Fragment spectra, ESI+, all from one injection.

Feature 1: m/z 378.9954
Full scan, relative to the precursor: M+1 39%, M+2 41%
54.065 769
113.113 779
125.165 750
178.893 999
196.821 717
Not annotated. tR 16.7 min. Collision energy 50.

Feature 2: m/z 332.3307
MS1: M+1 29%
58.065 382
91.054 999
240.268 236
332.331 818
Composition C23H42N+; not identified further. Likely class: Benzene and substituted derivatives. (p = 1.00). tR 16.7 min. Collision energy 50.

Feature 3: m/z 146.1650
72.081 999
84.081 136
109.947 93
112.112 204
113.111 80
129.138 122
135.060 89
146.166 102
Best structure, with high confidence: spermidine, NCCCCNCCCN (C7H19N3, [M+H]+). (p = 0.94). tR 16.8 min. Collision energy 50.
Candidates for C7H19N3 [M+H]+, with the chance of each: 0.94 spermidine, NCCCCNCCCN; 0.06 something else

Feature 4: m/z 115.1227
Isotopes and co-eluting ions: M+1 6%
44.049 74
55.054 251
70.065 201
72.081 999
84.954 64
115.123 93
C6H15N2+; most likely C6H14N2 as [M+H]+. No structure assigned. (p = 0.74). tR 16.7 min. Collision energy 50.
Candidates for C6H14N2 [M+H]+, with the chance of each: 0.05 2,4,5-trimethylimidazolidine, CC1NC(C)C(C)N1; 0.04 2-methyl-1,3-diazepane, CC1NCCCCN1; 0.04 N'-ethenylbutane-1,4-diamine, C=CNCCCCN; 0.03 2-(aziridin-1-yl)-2-methylpropan-1-amine, CC(C)(CN)N1CC1; 0.84 something else

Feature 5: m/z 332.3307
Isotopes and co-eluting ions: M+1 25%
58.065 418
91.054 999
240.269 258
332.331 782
Composition C23H42N+; not identified further. (p = 1.00). tR 16.8 min. Collision energy 50.

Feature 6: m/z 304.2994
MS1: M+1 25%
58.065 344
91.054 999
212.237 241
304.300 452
Benzododecinium, CCCCCCCCCCCC[N+](C)(C)Cc1ccccc1 or a close isomer (C21H38N, [M]+). Likely class: Benzene and substituted derivatives. (p = 0.97). tR 16.7 min. Collision energy 50.
Candidates for C21H38N [M]+, with the chance of each: 0.97 Benzododecinium, CCCCCCCCCCCC[N+](C)(C)Cc1ccccc1; 0.03 something else

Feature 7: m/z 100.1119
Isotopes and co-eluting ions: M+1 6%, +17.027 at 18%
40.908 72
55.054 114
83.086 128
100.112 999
Composition C6H14N+; not identified further. (p = 1.00). tR 16.8 min. Collision energy 50.

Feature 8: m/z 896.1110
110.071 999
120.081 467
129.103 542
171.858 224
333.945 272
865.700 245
No confident match or formula. tR 16.7 min. Collision energy 50.

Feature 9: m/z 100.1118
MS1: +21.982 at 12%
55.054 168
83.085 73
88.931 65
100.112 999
Composition C6H14N+; not identified further. (p = 1.00). tR 16.7 min. Collision energy 50.

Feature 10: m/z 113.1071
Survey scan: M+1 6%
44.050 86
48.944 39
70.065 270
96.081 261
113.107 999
Composition C6H13N2+; not identified further. (p = 1.00). tR 16.8 min. Collision energy 50.
Candidates for C6H12N2 [M+H]+, with the chance of each: 0.06 2,4,5-trimethyl-2,3-dihydro-1H-imidazole, CC1=C(C)NC(C)N1; 0.06 5,6-dimethyl-1,2,3,6-tetrahydropyrazine, CC1=NCCNC1C; 0.06 1,2,3,6,7,8-hexahydro-1,4-diazocine, C1=NCCNCCC1; 0.03 1-[(2R)-pyrrolidin-2-yl]ethanimine, CC(=N)C1CCCN1; 0.79 something else

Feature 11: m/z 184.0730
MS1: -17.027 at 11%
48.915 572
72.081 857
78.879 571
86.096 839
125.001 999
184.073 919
Composition C5H15NO4P+; not identified further. Likely class: Organic phosphoric acids and derivatives. (p = 0.97). tR 16.7 min. Collision energy 50.

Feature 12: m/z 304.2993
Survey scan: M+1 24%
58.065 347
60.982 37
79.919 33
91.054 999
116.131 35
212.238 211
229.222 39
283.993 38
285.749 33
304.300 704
Benzododecinium, CCCCCCCCCCCC[N+](C)(C)Cc1ccccc1 or a close isomer (C21H38N, [M]+). Likely class: Benzene and substituted derivatives. (p = 0.96). tR 16.7 min. Collision energy 50.
Candidates for C21H38N [M]+, with the chance of each: 0.96 Benzododecinium, CCCCCCCCCCCC[N+](C)(C)Cc1ccccc1; 0.04 something else

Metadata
MS platform: Thermo Orbitrap Exploris 240
Run type: pooled QC
This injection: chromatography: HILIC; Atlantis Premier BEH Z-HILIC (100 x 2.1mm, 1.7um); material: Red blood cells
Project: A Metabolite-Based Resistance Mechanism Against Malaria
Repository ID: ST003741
